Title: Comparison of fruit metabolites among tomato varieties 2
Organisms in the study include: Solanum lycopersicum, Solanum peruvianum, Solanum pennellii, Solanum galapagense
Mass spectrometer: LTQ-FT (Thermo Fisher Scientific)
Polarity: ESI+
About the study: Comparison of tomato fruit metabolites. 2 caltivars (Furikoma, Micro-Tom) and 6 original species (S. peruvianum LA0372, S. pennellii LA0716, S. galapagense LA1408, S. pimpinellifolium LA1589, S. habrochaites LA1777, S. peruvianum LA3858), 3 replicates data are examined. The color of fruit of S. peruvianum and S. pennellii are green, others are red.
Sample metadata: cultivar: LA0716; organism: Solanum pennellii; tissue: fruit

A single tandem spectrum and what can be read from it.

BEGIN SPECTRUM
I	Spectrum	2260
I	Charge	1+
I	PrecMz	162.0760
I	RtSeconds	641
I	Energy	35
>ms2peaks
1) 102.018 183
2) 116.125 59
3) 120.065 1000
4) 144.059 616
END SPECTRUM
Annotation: Ion formula C6H12NO4+; adduct and structure open.
Assigned peaks: 102.018 = C3H4NO3+ (C3H8O lost) | 120.065 = C4H10NO3+ (C2H2O lost)
